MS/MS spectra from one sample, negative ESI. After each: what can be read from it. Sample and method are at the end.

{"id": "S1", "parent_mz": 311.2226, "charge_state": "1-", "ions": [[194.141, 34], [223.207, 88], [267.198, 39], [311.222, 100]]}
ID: The ion is C18H31O4-. Eluted at 918 s. Energy setting: 30.
Peak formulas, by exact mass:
- 223.207: C15H27O-
- 311.222: C18H31O4- (precursor)

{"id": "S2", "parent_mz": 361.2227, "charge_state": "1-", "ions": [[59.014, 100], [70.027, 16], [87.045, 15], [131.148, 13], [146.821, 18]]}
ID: The ion is C18H33O7-. Eluted at 919 s. Energy setting: 30.
Peak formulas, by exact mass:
- 59.014: C2H3O2-
- 87.045: C4H7O2-

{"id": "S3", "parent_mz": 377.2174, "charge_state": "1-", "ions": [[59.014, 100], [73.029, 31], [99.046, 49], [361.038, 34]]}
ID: The ion is C18H33O8-. Eluted at 919 s. Energy setting: 30.
Peak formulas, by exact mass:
- 59.014: C2H3O2-
- 73.029: C3H5O2-
- 99.046: C5H7O2-

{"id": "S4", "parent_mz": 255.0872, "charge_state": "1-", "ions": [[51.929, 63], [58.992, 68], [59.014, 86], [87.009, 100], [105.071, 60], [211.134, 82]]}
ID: The ion is C12H15O6-. Eluted at 919 s. Energy setting: 30.
Peak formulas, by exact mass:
- 59.014: C2H3O2-
- 87.009: C3H3O3-
- 105.071: C8H9-

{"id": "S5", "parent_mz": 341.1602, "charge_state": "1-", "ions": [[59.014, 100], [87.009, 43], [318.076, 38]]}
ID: The ion is C17H25O7-. Eluted at 919 s. Energy setting: 30.
Peak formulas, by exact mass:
- 59.014: C2H3O2-
- 87.009: C3H3O3-

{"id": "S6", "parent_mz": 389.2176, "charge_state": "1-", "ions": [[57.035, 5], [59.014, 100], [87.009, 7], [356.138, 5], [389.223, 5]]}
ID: The ion is C19H33O8-. Eluted at 919 s. Energy setting: 30.
Peak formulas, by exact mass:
- 57.035: C3H5O-
- 59.014: C2H3O2-
- 87.009: C3H3O3-

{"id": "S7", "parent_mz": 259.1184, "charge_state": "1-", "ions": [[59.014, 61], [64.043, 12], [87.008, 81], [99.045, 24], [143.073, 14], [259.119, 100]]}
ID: The ion is C12H19O6-. Eluted at 919 s. Energy setting: 30.
Peak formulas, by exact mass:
- 59.014: C2H3O2-
- 87.008: C3H3O3-
- 99.045: C5H7O2-
- 259.119: C12H19O6- (precursor)

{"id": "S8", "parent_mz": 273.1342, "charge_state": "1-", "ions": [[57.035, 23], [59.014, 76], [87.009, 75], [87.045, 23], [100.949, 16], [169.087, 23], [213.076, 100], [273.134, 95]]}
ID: The ion is C13H21O6-. Eluted at 919 s. Energy setting: 30.
Peak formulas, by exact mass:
- 57.035: C3H5O-
- 59.014: C2H3O2-
- 87.009: C3H3O3-
- 87.045: C4H7O2-
- 169.087: C9H13O3-
- 213.076: C10H13O5-
- 273.134: C13H21O6- (precursor)

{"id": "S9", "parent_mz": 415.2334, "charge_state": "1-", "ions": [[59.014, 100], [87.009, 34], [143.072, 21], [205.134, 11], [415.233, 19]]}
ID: The ion is C21H35O8-. Eluted at 920 s. Energy setting: 30.
Peak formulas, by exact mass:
- 59.014: C2H3O2-
- 87.009: C3H3O3-
- 143.072: C7H11O3-
- 415.233: C21H35O8- (precursor)

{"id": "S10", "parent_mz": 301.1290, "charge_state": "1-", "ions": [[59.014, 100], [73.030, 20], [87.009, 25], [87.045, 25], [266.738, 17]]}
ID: The ion is C14H21O7-. Eluted at 920 s. Energy setting: 30.
Peak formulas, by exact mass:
- 59.014: C2H3O2-
- 73.030: C3H5O2-
- 87.009: C3H3O3-
- 87.045: C4H7O2-

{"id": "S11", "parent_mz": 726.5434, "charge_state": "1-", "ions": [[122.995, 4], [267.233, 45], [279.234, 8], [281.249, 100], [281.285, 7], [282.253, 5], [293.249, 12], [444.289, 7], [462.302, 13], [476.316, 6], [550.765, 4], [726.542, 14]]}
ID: Ion C41H77NO7P-, likely [M-H]- of C41H78NO7P; structure open. Class: Glycerophospholipids. Eluted at 920 s. Energy setting: 30.
Peak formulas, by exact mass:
- 267.233: C17H31O2-
- 281.249: C18H33O2-
- 281.285: C19H37O-
- 293.249: C19H33O2-
- 444.289: C23H43NO5P-
- 476.316: C24H47NO6P-
- 726.542: C41H77NO7P- (precursor)

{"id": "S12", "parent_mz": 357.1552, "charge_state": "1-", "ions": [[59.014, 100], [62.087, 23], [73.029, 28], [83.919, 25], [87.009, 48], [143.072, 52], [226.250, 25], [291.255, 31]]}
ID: The ion is C17H25O8-. Eluted at 920 s. Energy setting: 30.
Peak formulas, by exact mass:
- 59.014: C2H3O2-
- 73.029: C3H5O2-
- 87.009: C3H3O3-
- 143.072: C7H11O3-

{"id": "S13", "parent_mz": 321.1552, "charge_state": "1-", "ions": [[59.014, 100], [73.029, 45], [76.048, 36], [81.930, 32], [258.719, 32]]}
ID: The ion is C14H25O8-. Eluted at 920 s. Energy setting: 30.
Peak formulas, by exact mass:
- 59.014: C2H3O2-
- 73.029: C3H5O2-

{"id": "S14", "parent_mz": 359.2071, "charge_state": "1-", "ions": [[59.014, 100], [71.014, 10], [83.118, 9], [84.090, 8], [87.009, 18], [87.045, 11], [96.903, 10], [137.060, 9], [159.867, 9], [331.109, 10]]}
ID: The ion is C18H31O7-. Eluted at 920 s. Energy setting: 30.
Peak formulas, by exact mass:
- 59.014: C2H3O2-
- 71.014: C3H3O2-
- 87.009: C3H3O3-
- 87.045: C4H7O2-
- 137.060: C8H9O2-

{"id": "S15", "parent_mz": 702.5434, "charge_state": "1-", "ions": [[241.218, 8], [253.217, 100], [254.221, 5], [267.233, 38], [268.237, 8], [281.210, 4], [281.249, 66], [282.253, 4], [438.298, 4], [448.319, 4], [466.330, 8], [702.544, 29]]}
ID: [M-H]- of PC O-31:1, C39H78NO7P. Eluted at 921 s. Energy setting: 30.
Peak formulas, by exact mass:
- 241.218: C15H29O2-
- 253.217: C16H29O2-
- 267.233: C17H31O2-
- 281.249: C18H33O2-
- 438.298: C21H45NO6P-
- 466.330: C23H49NO6P-
- 702.544: C39H77NO7P- (precursor)

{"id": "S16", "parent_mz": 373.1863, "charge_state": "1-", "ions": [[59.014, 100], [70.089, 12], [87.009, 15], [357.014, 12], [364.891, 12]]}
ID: The ion is C18H29O8-. Eluted at 921 s. Energy setting: 30.
Peak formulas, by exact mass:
- 59.014: C2H3O2-
- 87.009: C3H3O3-

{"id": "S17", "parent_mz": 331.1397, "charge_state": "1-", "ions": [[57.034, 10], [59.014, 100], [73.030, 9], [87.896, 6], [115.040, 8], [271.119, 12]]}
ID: The ion is C15H23O8-. Eluted at 921 s. Energy setting: 30.
Peak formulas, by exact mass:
- 57.034: C3H5O-
- 59.014: C2H3O2-
- 73.030: C3H5O2-
- 115.040: C5H7O3-
- 271.119: C13H19O6-

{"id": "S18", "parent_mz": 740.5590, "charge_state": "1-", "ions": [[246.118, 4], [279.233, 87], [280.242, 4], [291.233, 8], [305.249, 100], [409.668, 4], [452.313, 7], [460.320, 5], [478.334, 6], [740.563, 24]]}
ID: Ion C42H79NO7P-, likely [M-H]- of C42H80NO7P; structure open. Class: Glycerophospholipids. Eluted at 921 s. Energy setting: 30.
Peak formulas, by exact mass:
- 279.233: C18H31O2-
- 291.233: C19H31O2-
- 305.249: C20H33O2-
- 460.320: C24H47NO5P-
- 740.563: C42H79NO7P- (precursor)

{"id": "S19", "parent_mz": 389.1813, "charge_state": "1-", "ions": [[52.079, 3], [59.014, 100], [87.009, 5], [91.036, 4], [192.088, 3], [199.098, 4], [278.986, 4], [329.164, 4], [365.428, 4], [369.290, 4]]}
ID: The ion is C18H29O9-. Eluted at 921 s. Energy setting: 30.
Peak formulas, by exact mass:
- 59.014: C2H3O2-
- 87.009: C3H3O3-

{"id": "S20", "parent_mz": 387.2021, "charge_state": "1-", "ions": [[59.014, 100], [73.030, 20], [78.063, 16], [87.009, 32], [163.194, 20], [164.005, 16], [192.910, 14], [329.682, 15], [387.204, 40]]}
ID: The ion is C19H31O8-. Eluted at 921 s. Energy setting: 30.
Peak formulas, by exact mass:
- 59.014: C2H3O2-
- 73.030: C3H5O2-
- 87.009: C3H3O3-
- 387.204: C19H31O8- (precursor)

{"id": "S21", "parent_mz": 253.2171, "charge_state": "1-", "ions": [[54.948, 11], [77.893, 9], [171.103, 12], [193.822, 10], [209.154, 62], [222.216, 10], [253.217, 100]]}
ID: The ion is C16H29O2-. May be an in-source fragment. Eluted at 921 s. Energy setting: 30.
Peak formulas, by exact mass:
- 209.154: C13H21O2-
- 253.217: C16H29O2- (precursor)

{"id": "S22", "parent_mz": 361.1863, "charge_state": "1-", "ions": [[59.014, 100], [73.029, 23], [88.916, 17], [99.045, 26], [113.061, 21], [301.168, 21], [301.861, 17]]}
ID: The ion is C17H29O8-. Eluted at 921 s. Energy setting: 30.
Peak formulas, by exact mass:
- 59.014: C2H3O2-
- 73.029: C3H5O2-
- 99.045: C5H7O2-
- 113.061: C6H9O2-

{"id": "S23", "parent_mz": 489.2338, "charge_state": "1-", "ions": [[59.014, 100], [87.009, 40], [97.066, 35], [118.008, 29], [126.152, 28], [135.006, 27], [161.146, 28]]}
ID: The ion is C23H37O11-. This ion alone may not settle the call. Eluted at 921 s. Energy setting: 30.
Peak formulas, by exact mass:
- 59.014: C2H3O2-
- 87.009: C3H3O3-
- 97.066: C6H9O-

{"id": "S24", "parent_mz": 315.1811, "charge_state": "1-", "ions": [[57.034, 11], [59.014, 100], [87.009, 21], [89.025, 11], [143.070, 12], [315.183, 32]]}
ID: The ion is C16H27O6-. Eluted at 921 s. Energy setting: 30.
Peak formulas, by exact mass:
- 57.034: C3H5O-
- 59.014: C2H3O2-
- 87.009: C3H3O3-
- 89.025: C3H5O3-
- 315.183: C16H27O6- (precursor)

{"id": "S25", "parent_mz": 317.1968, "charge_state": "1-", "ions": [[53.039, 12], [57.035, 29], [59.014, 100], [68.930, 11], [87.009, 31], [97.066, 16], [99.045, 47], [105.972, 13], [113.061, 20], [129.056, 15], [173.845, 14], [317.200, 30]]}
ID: The ion is C16H29O6-. Eluted at 922 s. Energy setting: 30.
Peak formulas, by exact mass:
- 53.039: C4H5-
- 57.035: C3H5O-
- 59.014: C2H3O2-
- 87.009: C3H3O3-
- 97.066: C6H9O-
- 99.045: C5H7O2-
- 113.061: C6H9O2-
- 129.056: C6H9O3-
- 317.200: C16H29O6- (precursor)

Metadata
Source: Caenorhabditis elegans
MS platform: Thermo Orbitrap ID-X Tribrid
Run details: material: whole worms (day 1 adults); method: negative mode lipidomics, C18; medium: NGM plates with OP50, 51 mM NaCl; time: day 1 adult; genotype: osm-8(dr170) mutant; chromatography: Reversed phase; Thermo Accucore Vanquish C18+ UHPLC (100 x 2.1mm, 1.5um)
Data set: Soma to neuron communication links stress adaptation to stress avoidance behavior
